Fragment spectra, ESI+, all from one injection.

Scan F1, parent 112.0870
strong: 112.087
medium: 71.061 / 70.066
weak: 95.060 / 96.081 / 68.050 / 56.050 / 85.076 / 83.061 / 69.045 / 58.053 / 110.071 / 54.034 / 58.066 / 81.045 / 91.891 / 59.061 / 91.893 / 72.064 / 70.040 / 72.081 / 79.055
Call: Ion formula C5H10N3+; adduct and structure open. Estimated probability 1.00. Elutes at 7.2 min.

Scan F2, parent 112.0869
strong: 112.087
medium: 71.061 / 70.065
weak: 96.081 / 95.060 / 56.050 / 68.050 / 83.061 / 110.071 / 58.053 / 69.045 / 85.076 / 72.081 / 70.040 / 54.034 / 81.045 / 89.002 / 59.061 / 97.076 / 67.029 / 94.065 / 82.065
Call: Ion formula C5H10N3+; adduct and structure open. Estimated probability 1.00. Elutes at 7.5 min.

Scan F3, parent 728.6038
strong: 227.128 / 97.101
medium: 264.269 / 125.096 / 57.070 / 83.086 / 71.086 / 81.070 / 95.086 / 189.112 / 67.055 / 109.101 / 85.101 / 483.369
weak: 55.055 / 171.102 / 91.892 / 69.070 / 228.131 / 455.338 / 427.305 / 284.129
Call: Level 3: HexCer 18:1;O2/18:0 | C42H81NO8 | [M+H]+. Elutes at 7.2 min.

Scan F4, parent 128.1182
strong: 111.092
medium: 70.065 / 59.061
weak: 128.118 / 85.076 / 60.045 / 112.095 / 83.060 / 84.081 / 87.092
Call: Ion formula C6H14N3+; adduct and structure open. Estimated probability 1.00. Elutes at 7.4 min.
Possible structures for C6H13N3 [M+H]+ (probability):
  2-(2-methyl-4,5-dihydroimidazol-1-yl)ethanamine, CC1=NCCN1CCN: 10%
  other: 90%

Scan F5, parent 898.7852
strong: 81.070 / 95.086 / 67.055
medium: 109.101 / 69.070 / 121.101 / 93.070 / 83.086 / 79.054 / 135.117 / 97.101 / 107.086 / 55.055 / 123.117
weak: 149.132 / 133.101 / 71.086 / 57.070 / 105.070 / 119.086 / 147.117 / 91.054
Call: C57H104NO6+; most likely C57H100O6 as [M+NH4]+. No structure assigned. Likely class: Glycerolipids. Estimated probability 0.91. Elutes at 7.5 min.

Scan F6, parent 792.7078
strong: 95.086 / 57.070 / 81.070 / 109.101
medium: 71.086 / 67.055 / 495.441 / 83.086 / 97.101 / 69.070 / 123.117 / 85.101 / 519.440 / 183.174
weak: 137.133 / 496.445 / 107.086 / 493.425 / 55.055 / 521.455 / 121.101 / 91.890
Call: Best ion formula, uncertain: C49H94NO6+. Elutes at 7.4 min.

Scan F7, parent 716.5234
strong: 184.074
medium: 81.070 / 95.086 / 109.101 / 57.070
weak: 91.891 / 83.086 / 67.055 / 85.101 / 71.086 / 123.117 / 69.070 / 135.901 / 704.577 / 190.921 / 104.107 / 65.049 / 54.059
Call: Ion formula C39H75NO8P+; adduct and structure open. Likely class: Glycerophospholipids. Estimated probability 0.99. Elutes at 7.1 min.

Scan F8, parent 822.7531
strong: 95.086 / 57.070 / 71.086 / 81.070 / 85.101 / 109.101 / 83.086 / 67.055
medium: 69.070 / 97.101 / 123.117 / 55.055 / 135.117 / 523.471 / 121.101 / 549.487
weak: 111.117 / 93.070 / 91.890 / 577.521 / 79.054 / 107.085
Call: Level 3: TG 48:1 | C51H96O6 | [M+NH4]+. Sum composition; the individual chains are not resolved. Elutes at 7.3 min.

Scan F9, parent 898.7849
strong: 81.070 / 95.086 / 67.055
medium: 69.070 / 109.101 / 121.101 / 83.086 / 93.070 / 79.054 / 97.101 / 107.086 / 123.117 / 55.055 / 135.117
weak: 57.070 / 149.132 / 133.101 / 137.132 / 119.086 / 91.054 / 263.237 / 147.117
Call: C57H104NO6+; most likely C57H100O6 as [M+NH4]+. No structure assigned. Likely class: Glycerolipids. Estimated probability 0.91. Elutes at 7.1 min.

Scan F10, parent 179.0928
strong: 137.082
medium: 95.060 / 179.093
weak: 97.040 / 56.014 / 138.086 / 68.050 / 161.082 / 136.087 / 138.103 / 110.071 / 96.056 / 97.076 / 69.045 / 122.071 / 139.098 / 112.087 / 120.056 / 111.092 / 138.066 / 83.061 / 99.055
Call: Ion formula C8H11N4O+; adduct and structure open. Estimated probability 0.96. Elutes at 7.3 min.

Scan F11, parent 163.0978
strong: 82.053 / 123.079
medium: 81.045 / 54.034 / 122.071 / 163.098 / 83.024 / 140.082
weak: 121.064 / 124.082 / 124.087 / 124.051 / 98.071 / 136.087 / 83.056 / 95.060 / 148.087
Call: Ion formula C8H11N4+; adduct and structure open. Estimated probability 1.00. Elutes at 7.4 min.

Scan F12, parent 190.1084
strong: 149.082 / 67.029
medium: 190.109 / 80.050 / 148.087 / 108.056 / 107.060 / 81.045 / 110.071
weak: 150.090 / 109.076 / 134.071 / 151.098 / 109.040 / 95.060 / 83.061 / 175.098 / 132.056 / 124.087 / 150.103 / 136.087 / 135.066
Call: Ion formula C9H12N5+; adduct and structure open. Estimated probability 0.99. Elutes at 7.6 min.

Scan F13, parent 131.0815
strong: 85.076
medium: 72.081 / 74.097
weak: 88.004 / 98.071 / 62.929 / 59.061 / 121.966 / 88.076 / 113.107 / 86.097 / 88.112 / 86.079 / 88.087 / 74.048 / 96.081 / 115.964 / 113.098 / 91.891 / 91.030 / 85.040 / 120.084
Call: C5H11N2O2+; most likely C5H10N2O2 as [M+H]+. No structure assigned. Likely class: Carboxylic acids and derivatives. Estimated probability 0.96. Elutes at 7.5 min.
Possible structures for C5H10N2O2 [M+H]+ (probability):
  5-methylpyrazolidine-3-carboxylic acid, CC1CC(C(=O)O)NN1: 40%
  O=C(O)C1CCCNN1: 12%
  2-(ethyldiazenyl)propanoic acid, CCN=NC(C)C(=O)O: 8%
  piperazine-2-carboxylic acid, O=C(O)C1CNCCN1: 6%
  1-amino-l-proline, NN1CCCC1C(=O)O: 5%
  other: 29%

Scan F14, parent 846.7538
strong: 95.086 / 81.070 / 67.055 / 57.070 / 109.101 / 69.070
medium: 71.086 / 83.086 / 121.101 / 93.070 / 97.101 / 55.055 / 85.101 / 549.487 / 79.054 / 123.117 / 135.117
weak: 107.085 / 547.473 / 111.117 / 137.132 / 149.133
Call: [M+NH4]+ of TG 50:3, C53H96O6 (rule-based lipid annotation). Elutes at 7.3 min.

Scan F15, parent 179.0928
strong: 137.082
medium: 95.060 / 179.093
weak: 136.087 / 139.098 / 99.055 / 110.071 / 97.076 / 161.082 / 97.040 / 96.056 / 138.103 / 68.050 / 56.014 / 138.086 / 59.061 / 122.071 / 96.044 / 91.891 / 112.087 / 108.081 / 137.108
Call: Ion formula C8H11N4O+; adduct and structure open. Estimated probability 1.00. Elutes at 7.1 min.

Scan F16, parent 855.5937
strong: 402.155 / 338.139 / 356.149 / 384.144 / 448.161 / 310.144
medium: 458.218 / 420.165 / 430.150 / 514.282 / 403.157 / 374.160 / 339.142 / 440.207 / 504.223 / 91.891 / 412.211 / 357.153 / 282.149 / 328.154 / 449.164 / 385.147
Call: Unassigned. Elutes at 7.3 min.

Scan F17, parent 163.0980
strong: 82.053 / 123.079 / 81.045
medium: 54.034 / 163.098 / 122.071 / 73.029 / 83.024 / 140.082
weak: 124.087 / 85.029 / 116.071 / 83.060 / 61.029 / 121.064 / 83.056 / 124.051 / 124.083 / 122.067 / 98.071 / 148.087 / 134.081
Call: Ion formula C8H11N4+; adduct and structure open. Estimated probability 1.00. Elutes at 7.1 min.

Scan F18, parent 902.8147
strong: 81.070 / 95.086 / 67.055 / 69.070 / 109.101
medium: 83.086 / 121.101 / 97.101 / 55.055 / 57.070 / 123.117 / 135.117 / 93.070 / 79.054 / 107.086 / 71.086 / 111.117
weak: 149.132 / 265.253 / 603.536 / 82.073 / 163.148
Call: C57H108NO6+; most likely C57H104O6 as [M+NH4]+. No structure assigned. Likely class: Glycerolipids. Estimated probability 0.96. Elutes at 7.4 min.

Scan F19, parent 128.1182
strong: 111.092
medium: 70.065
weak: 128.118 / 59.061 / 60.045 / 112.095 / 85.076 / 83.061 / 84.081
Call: Ion formula C6H14N3+; adduct and structure open. Estimated probability 1.00. Elutes at 7.6 min.
Possible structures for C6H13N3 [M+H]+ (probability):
  2-(2-methyl-4,5-dihydroimidazol-1-yl)ethanamine, CC1=NCCN1CCN: 10%
  other: 90%

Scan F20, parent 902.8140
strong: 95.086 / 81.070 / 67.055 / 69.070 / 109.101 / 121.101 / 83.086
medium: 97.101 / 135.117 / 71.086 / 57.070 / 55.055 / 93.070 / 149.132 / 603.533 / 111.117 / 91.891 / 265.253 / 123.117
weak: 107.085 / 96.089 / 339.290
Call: C57H108NO6+; most likely C57H104O6 as [M+NH4]+. No structure assigned. Likely class: Glycerolipids. Estimated probability 0.95. Elutes at 7.6 min.

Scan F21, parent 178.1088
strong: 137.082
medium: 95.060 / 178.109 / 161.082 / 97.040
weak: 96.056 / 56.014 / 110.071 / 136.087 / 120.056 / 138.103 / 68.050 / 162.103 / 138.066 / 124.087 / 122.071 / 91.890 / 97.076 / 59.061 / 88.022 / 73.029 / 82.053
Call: Ion formula C8H12N5+; adduct and structure open. Estimated probability 1.00. Elutes at 7.6 min.

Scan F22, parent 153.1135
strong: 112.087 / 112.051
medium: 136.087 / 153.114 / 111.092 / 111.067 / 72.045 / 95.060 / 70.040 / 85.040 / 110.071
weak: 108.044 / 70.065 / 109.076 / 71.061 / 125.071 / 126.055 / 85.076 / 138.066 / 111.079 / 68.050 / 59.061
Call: Ion formula C7H13N4+; adduct and structure open. Estimated probability 0.99. Elutes at 7.5 min.

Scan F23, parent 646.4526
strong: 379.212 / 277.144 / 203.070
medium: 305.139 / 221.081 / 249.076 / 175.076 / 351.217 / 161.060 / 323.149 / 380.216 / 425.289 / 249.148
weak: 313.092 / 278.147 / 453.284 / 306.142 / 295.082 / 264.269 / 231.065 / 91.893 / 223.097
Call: Unassigned. Elutes at 7.2 min.

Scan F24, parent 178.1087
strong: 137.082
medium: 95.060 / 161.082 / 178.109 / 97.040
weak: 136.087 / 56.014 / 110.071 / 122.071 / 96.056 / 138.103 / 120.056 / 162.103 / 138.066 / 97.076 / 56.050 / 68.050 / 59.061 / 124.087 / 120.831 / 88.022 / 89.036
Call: Ion formula C8H12N5+; adduct and structure open. Estimated probability 1.00. Elutes at 7.4 min.

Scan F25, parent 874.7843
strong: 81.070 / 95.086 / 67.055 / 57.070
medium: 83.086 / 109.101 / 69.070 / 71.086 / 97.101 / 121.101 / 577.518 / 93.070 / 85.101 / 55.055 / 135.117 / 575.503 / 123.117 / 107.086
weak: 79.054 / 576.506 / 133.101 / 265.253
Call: Level 3: TG 52:3 | C55H100O6 | [M+NH4]+. Elutes at 7.3 min.

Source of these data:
Organism: Homo sapiens
Instrument: Q Exactive
Material: human milk
Keywords: Human milk, Breastmilk
